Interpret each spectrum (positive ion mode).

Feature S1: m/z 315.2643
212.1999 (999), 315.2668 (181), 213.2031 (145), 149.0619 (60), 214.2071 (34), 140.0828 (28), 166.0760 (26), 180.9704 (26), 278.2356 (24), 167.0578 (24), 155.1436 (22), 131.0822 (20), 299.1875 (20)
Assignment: The ion is C17H35N2O3+. Confidence 0.99. Elutes at 241 s.
Assigned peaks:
  315.2668 precursor
  212.1999 C13H26NO+
Candidates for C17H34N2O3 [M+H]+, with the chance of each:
  2-[3-(decanoylamino)propyl-dimethylazaniumyl]acetate, CCCCCCCCCC(=O)NCCC[N+](C)(C)CC(=O)[O-]: 0.52
  not listed: 0.48

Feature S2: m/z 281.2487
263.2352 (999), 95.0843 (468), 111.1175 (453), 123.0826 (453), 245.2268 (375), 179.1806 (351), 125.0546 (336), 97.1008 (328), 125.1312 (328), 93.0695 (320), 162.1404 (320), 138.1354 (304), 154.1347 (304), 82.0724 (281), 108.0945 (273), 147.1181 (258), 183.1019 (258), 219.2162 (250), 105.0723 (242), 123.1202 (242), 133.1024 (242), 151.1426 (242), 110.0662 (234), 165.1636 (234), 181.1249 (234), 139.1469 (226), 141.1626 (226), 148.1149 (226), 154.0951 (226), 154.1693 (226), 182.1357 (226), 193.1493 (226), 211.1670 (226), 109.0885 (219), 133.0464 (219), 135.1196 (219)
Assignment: The ion is C18H33O2+. Confidence 0.97. Elutes at 371 s.
Assigned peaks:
  263.2352 C18H31O+ (H2O lost)
  245.2268 C18H29+ (2 H2O lost)
  211.1670 C13H23O2+ (C5H10 lost)
  179.1806 C13H23+
  165.1636 C12H21+
  147.1181 C11H15+
  141.1626 C10H21+
  139.1469 C10H19+
  133.1024 C10H13+
  125.1312 C9H17+
  111.1175 C8H15+
  97.1008 C7H13+
  95.0843 C7H11+
  93.0695 C7H9+

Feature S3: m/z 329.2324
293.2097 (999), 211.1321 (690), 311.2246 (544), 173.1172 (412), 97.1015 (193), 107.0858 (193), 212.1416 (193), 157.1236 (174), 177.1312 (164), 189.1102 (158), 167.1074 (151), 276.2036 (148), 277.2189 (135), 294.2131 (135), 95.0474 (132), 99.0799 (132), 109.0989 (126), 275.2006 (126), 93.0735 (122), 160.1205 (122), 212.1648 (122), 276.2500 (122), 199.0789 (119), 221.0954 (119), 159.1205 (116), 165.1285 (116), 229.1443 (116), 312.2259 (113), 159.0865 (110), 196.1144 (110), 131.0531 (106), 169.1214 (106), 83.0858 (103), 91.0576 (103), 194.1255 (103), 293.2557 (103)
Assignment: Tentative composition C18H33O5+. Confidence 0.89. Elutes at 263 s.
Assigned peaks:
  311.2246 C18H31O4+ (H2O lost)
  293.2097 C18H29O3+ (2 H2O lost)
  275.2006 C18H27O2+ (3 H2O lost)
  229.1443 C12H21O4+
  211.1321 C12H19O3+
  189.1102 C9H17O4+
  173.1172 C9H17O3+
  169.1214 C10H17O2+
  167.1074 C10H15O2+
  165.1285 C11H17O+
  157.1236 C9H17O2+
  107.0858 C8H11+
  99.0799 C6H11O+
  97.1015 C7H13+
  95.0474 C6H7O+
  83.0858 C6H11+

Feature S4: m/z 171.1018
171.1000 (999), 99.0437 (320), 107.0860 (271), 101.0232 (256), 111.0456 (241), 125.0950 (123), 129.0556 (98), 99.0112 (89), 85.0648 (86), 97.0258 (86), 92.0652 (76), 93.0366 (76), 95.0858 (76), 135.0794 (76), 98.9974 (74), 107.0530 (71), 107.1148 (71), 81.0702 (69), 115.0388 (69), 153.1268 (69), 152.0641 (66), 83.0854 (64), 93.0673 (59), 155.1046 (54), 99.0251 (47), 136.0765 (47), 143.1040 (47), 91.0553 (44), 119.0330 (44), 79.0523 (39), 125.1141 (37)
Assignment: Ion C9H15O3+, likely [M+H]+ of C9H14O3; structure open. Confidence 0.91. Elutes at 243 s.
Assigned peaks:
  171.1000 precursor
  135.0794 C9H11O+ (2 H2O lost)
  129.0556 C6H9O3+ (C3H6 lost)
  125.0950 C8H13O+ (CH2O2 lost)
  115.0388 C5H7O3+ (C4H8 lost)
  111.0456 C6H7O2+ (C3H8O lost)
  107.0860 C8H11+ (CH2O2 + H2O lost)
  101.0232 C4H5O3+ (C5H10 lost)
  99.0437 C5H7O2+ (C4H8O lost)
  95.0858 C7H11+ (C2H4O3 lost)
  91.0553 C7H7+ (C2H8O3 lost)
  85.0648 C5H9O+ (C4H6O2 lost)
  83.0854 C6H11+ (C3H4O3 lost)
  81.0702 C6H9+ (C3H6O3 lost)

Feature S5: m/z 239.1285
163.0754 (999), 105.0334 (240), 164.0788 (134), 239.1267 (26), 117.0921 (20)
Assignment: Ion C13H19O4+, likely [M+H]+ of C13H18O4; structure open. Confidence 1.00. Elutes at 242 s.
Assigned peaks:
  239.1267 precursor
  163.0754 C10H11O2+ (C3H8O2 lost)
  105.0334 C7H5O+
Candidates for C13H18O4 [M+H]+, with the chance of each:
  1-(2-hydroxypropoxy)propan-2-yl benzoate, CC(O)COCC(C)OC(=O)c1ccccc1: 0.30
  3-(3-hydroxypropoxy)propyl benzoate, O=C(OCCCOCCCO)c1ccccc1: 0.12
  2-(2-hydroxypropoxy)propyl benzoate, CC(O)COC(C)COC(=O)c1ccccc1: 0.06
  1-(1-hydroxypropan-2-yloxy)propan-2-yl benzoate, CC(CO)OCC(C)OC(=O)c1ccccc1: 0.06
  2-(1-hydroxypropan-2-yloxy)propyl benzoate, CC(CO)OC(C)COC(=O)c1ccccc1: 0.03
  not listed: 0.43

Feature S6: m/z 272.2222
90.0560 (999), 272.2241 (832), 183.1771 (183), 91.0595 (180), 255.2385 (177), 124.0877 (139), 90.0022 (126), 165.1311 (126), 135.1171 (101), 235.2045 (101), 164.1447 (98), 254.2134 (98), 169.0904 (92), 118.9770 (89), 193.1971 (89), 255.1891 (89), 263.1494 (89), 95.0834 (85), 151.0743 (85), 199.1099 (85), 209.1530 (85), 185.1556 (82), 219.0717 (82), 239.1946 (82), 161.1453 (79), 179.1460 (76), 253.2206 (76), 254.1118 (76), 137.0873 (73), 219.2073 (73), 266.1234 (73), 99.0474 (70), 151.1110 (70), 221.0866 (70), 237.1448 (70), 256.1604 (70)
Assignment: The ion is C15H30NO3+. Confidence 0.98. Elutes at 346 s.
Assigned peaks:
  272.2241 precursor
  254.2134 C15H28NO2+ (H2O lost)
  209.1530 C13H21O2+ (C2H9NO lost)
  193.1971 C14H25+ (CH5NO3 lost)
  185.1556 C11H21O2+ (C4H9NO lost)
  135.1171 C10H15+
  90.0560 C3H8NO2+
Candidates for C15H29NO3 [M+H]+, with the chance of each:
  N-Dodecanoyl-N-methylglycine, CCCCCCCCCCCC(=O)N(C)CC(=O)O: 0.24
  3-(dodecanoylamino)propanoic acid, CCCCCCCCCCCC(=O)NCCC(=O)O: 0.09
  2-(dodecanoylamino)propanoic acid, CCCCCCCCCCCC(=O)NC(C)C(=O)O: 0.04
  not listed: 0.63

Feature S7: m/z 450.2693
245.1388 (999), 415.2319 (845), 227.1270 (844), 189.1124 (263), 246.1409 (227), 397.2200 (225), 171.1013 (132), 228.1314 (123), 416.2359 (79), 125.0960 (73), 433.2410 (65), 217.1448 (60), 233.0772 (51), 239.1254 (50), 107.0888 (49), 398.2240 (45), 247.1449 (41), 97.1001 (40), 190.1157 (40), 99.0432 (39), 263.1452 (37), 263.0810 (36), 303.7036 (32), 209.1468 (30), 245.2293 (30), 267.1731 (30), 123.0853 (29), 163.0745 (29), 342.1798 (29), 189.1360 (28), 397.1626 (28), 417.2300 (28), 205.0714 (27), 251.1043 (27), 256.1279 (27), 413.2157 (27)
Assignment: Tentative composition C21H40NO9+. Elutes at 256 s.
Assigned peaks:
  433.2410 C21H37O9+ (NH3 lost)
  415.2319 C21H35O8+ (H2O + NH3 lost)
  397.2200 C21H33O7+ (2 H2O + NH3 lost)
  245.1388 C12H21O5+
  239.1254 C13H19O4+
  227.1270 C12H19O4+
  217.1448 C11H21O4+
  189.1124 C9H17O4+
  171.1013 C9H15O3+
  125.0960 C8H13O+
  97.1001 C7H13+

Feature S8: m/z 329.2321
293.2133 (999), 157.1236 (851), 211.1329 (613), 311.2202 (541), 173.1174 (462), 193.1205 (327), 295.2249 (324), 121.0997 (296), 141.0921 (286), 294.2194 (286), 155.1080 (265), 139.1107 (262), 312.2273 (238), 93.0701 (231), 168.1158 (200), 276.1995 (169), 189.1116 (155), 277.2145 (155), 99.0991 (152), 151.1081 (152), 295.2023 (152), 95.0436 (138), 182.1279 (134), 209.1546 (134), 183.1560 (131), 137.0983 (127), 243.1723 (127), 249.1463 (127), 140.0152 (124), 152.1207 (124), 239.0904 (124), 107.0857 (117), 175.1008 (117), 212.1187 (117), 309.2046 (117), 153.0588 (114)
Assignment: Tentative composition C18H33O5+. Confidence 0.81. Elutes at 267 s.
Assigned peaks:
  311.2202 C18H31O4+ (H2O lost)
  293.2133 C18H29O3+ (2 H2O lost)
  249.1463 C15H21O3+ (C3H12O2 lost)
  243.1723 C17H23O+ (CH10O4 lost)
  211.1329 C12H19O3+
  209.1546 C13H21O2+
  189.1116 C9H17O4+
  173.1174 C9H17O3+
  157.1236 C9H17O2+
  155.1080 C9H15O2+
  141.0921 C8H13O2+
  139.1107 C9H15O+
  121.0997 C9H13+
  107.0857 C8H11+
  93.0701 C7H9+

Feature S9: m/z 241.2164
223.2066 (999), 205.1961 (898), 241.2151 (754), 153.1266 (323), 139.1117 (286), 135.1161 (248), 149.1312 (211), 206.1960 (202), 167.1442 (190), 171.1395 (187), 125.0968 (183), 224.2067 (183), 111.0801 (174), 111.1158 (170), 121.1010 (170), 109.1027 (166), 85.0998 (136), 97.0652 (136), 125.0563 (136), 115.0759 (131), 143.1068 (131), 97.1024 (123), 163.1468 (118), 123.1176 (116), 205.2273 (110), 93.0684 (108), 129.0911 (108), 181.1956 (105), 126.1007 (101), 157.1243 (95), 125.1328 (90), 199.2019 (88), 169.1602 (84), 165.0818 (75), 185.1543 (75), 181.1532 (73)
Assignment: Ion C15H29O2+, likely [M+H]+ of C15H28O2; structure open. Confidence 0.92. Elutes at 413 s.
Assigned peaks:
  241.2151 precursor
  223.2066 C15H27O+ (H2O lost)
  205.1961 C15H25+ (2 H2O lost)
  185.1543 C11H21O2+ (C4H8 lost)
  181.1956 C13H25+ (C2H4O2 lost)
  171.1395 C10H19O2+ (C5H10 lost)
  169.1602 C11H21O+ (C4H8O lost)
  167.1442 C11H19O+ (C4H10O lost)
  163.1468 C12H19+ (C3H10O2 lost)
  157.1243 C9H17O2+ (C6H12 lost)
  153.1266 C10H17O+ (C5H12O lost)
  143.1068 C8H15O2+ (C7H14 lost)
  139.1117 C9H15O+
  129.0911 C7H13O2+
  125.1328 C9H17+
  125.0968 C8H13O+
  123.1176 C9H15+
  121.1010 C9H13+
  115.0759 C6H11O2+
  111.1158 C8H15+
  111.0801 C7H11O+
  109.1027 C8H13+
  97.1024 C7H13+
  97.0652 C6H9O+
  93.0684 C7H9+
  85.0998 C6H13+

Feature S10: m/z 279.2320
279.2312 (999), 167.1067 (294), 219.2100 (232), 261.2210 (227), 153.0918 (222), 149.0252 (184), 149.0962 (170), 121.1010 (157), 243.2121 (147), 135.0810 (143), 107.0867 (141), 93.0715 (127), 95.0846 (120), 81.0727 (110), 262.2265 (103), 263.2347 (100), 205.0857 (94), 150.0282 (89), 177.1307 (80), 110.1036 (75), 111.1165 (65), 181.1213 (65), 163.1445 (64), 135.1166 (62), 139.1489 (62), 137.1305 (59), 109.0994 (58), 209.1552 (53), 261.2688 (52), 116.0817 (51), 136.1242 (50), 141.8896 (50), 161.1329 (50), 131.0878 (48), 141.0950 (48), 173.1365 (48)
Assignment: The ion is C18H31O2+. Likely class: Fatty Acyls. Confidence 1.00. Elutes at 379 s.
Assigned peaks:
  279.2312 precursor
  261.2210 C18H29O+ (H2O lost)
  243.2121 C18H27+ (2 H2O lost)
  219.2100 C16H27+ (C2H4O2 lost)
  209.1552 C13H21O2+ (C5H10 lost)
  181.1213 C11H17O2+ (C7H14 lost)
  167.1067 C10H15O2+
  161.1329 C12H17+
  153.0918 C9H13O2+
  149.0962 C10H13O+
  139.1489 C10H19+
  135.1166 C10H15+
  135.0810 C9H11O+
  121.1010 C9H13+
  111.1165 C8H15+
  109.0994 C8H13+
  107.0867 C8H11+
  95.0846 C7H11+
  93.0715 C7H9+

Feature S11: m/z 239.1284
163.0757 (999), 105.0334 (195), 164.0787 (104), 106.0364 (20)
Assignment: Ion C13H19O4+, likely [M+H]+ of C13H18O4; structure open. Likely class: Benzene and substituted derivatives. Confidence 1.00. Elutes at 241 s.
Assigned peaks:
  163.0757 C10H11O2+ (C3H8O2 lost)
  105.0334 C7H5O+
Candidates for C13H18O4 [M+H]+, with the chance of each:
  1-(2-hydroxypropoxy)propan-2-yl benzoate, CC(O)COCC(C)OC(=O)c1ccccc1: 0.30
  3-(3-hydroxypropoxy)propyl benzoate, O=C(OCCCOCCCO)c1ccccc1: 0.12
  2-(2-hydroxypropoxy)propyl benzoate, CC(O)COC(C)COC(=O)c1ccccc1: 0.06
  1-(1-hydroxypropan-2-yloxy)propan-2-yl benzoate, CC(CO)OCC(C)OC(=O)c1ccccc1: 0.06
  2-(1-hydroxypropan-2-yloxy)propyl benzoate, CC(CO)OC(C)COC(=O)c1ccccc1: 0.03
  not listed: 0.43

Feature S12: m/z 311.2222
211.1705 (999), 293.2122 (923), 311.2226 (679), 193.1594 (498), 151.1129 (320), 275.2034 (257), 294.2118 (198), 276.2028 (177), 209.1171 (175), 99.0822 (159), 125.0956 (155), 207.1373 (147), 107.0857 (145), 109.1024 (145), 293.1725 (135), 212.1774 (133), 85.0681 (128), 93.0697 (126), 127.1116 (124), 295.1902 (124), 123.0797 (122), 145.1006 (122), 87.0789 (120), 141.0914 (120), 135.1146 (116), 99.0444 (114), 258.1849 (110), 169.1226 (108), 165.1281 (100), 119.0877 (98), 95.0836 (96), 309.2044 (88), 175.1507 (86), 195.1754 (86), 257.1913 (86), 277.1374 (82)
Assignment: The ion is C18H31O4+. Confidence 0.99. Elutes at 228 s.
Assigned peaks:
  311.2226 precursor
  295.1902 C17H27O4+ (CH4 lost)
  293.2122 C18H29O3+ (H2O lost)
  275.2034 C18H27O2+ (2 H2O lost)
  257.1913 C18H25O+ (3 H2O lost)
  211.1705 C13H23O2+
  209.1171 C12H17O3+
  207.1373 C13H19O2+
  195.1754 C13H23O+
  193.1594 C13H21O+
  169.1226 C10H17O2+
  165.1281 C11H17O+
  151.1129 C10H15O+
  145.1006 C11H13+
  141.0914 C8H13O2+
  127.1116 C8H15O+
  125.0956 C8H13O+
  123.0797 C8H11O+
  109.1024 C8H13+
  107.0857 C8H11+
  99.0822 C6H11O+
  99.0444 C5H7O2+
  93.0697 C7H9+
  87.0789 C5H11O+

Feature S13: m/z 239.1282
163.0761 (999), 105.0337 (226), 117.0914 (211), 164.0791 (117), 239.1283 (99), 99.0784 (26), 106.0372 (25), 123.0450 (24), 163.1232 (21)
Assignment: Ion C13H19O4+, likely [M+H]+ of C13H18O4; structure open. Likely class: Benzene and substituted derivatives. Confidence 0.99. Elutes at 245 s.
Assigned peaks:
  239.1283 precursor
  163.0761 C10H11O2+ (C3H8O2 lost)
  117.0914 C6H13O2+
  105.0337 C7H5O+
Candidates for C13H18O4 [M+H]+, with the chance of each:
  1-(2-hydroxypropoxy)propan-2-yl benzoate, CC(O)COCC(C)OC(=O)c1ccccc1: 0.30
  3-(3-hydroxypropoxy)propyl benzoate, O=C(OCCCOCCCO)c1ccccc1: 0.12
  2-(2-hydroxypropoxy)propyl benzoate, CC(O)COC(C)COC(=O)c1ccccc1: 0.06
  1-(1-hydroxypropan-2-yloxy)propan-2-yl benzoate, CC(CO)OCC(C)OC(=O)c1ccccc1: 0.06
  2-(1-hydroxypropan-2-yloxy)propyl benzoate, CC(CO)OC(C)COC(=O)c1ccccc1: 0.03
  not listed: 0.43

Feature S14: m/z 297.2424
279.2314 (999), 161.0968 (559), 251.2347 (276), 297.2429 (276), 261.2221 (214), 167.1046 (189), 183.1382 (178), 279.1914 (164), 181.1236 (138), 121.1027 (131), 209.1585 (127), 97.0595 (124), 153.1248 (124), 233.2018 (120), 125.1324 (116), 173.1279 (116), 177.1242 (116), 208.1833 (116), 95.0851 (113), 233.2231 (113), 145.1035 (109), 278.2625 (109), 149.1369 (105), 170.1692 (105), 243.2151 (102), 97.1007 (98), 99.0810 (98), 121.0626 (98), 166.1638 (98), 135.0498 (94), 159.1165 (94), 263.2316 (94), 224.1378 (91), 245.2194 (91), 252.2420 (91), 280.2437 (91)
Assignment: The ion is C18H33O3+. Confidence 0.99. Elutes at 385 s.
Assigned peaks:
  297.2429 precursor
  279.2314 C18H31O2+ (H2O lost)
  261.2221 C18H29O+ (2 H2O lost)
  251.2347 C17H31O+ (CH2O2 lost)
  183.1382 C11H19O2+
  181.1236 C11H17O2+
  161.0968 C11H13O+
  159.1165 C12H15+
  125.1324 C9H17+
  121.1027 C9H13+
  99.0810 C6H11O+
  97.1007 C7H13+
  95.0851 C7H11+

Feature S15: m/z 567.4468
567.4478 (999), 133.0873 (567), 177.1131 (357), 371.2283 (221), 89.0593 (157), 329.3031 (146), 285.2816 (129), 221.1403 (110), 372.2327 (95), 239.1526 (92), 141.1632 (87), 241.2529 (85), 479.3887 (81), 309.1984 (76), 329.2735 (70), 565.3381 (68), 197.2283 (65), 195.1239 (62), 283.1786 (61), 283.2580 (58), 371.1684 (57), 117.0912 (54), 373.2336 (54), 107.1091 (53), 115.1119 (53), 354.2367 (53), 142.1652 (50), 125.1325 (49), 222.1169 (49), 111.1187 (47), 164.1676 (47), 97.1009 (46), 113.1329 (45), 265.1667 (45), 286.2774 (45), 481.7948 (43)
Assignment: Ion C30H63O9+, likely [M+H]+ of C30H62O9; structure open. Confidence 0.91. Elutes at 437 s.
Assigned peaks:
  567.4478 precursor
  371.2283 C16H35O9+
  329.3031 C20H41O3+
  285.2816 C18H37O2+
  283.1786 C12H27O7+
  265.1667 C12H25O6+
  241.2529 C16H33O+
  221.1403 C10H21O5+
  197.2283 C14H29+
  195.1239 C8H19O5+
  177.1131 C8H17O4+
  141.1632 C10H21+
  133.0873 C6H13O3+
  125.1325 C9H17+
  117.0912 C6H13O2+
  115.1119 C7H15O+
  113.1329 C8H17+
  111.1187 C8H15+
  97.1009 C7H13+
  89.0593 C4H9O2+
Candidates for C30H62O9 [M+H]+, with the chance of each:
  CCCCCCCCCCCCCCOCCOCCOCCOCCOCCOCCOCCOCCO: 0.49
  not listed: 0.51

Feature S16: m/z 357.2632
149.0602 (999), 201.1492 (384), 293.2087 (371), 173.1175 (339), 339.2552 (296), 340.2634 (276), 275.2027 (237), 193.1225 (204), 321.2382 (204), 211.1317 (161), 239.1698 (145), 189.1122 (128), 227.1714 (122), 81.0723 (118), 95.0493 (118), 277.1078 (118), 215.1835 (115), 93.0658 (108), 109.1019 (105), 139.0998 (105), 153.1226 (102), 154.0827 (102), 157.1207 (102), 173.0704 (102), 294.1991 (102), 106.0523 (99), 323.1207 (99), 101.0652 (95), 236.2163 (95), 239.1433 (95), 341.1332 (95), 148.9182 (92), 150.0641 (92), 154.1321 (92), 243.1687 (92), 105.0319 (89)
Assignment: Tentative composition C20H37O5+. Confidence 0.83. Elutes at 325 s.
Assigned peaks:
  339.2552 C20H35O4+ (H2O lost)
  293.2087 C18H29O3+ (C2H8O2 lost)
  275.2027 C18H27O2+ (C2H10O3 lost)
  211.1317 C12H19O3+
  201.1492 C11H21O3+
  193.1225 C12H17O2+
  189.1122 C9H17O4+
  173.1175 C9H17O3+
  157.1207 C9H17O2+
  149.0602 C9H9O2+
  109.1019 C8H13+
  105.0319 C7H5O+
  95.0493 C6H7O+

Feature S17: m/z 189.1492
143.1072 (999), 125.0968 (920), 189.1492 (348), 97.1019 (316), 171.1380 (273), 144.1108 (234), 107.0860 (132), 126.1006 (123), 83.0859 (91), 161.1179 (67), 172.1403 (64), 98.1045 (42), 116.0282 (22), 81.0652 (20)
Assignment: The ion is C10H21O3+. Confidence 1.00. Elutes at 238 s.
Assigned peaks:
  189.1492 precursor
  171.1380 C10H19O2+ (H2O lost)
  161.1179 C8H17O3+ (C2H4 lost)
  143.1072 C8H15O2+ (C2H6O lost)
  125.0968 C8H13O+ (C2H8O2 lost)
  107.0860 C8H11+ (C2H10O3 lost)
  97.1019 C7H13+ (C3H8O3 lost)
  83.0859 C6H11+

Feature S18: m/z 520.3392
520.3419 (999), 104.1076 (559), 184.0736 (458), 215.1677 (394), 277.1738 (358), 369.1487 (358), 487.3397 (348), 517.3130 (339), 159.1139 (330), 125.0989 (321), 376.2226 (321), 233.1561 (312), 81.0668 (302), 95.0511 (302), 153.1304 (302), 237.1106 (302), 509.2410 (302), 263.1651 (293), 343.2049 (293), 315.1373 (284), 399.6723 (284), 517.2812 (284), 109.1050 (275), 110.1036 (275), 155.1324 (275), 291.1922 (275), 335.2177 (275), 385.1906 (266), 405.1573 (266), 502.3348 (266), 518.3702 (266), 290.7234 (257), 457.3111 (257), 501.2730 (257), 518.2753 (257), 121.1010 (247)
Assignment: Lipid: LPC 18:2 (C26H50NO7P, [M+H]+). Elutes at 342 s.
Assigned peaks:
  520.3419 precursor
  502.3348 C26H49NO6P+ (H2O lost)
  376.2226 C18H35NO5P+
  343.2049 C18H32O4P+
  263.1651 C16H23O3+
  237.1106 C13H17O4+
  233.1561 C15H21O2+
  121.1010 C9H13+
  104.1076 C5H14NO+

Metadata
Sample origin: Homo sapiens
Acquired on: maXis
Sample: method: reverse phase C18, positive ESI, Maxis Impact II; time: Week 11; material: skin swab, upper back; clinical group: healthy
Study: Lululemon clothes study
Tags: clothes, beauty
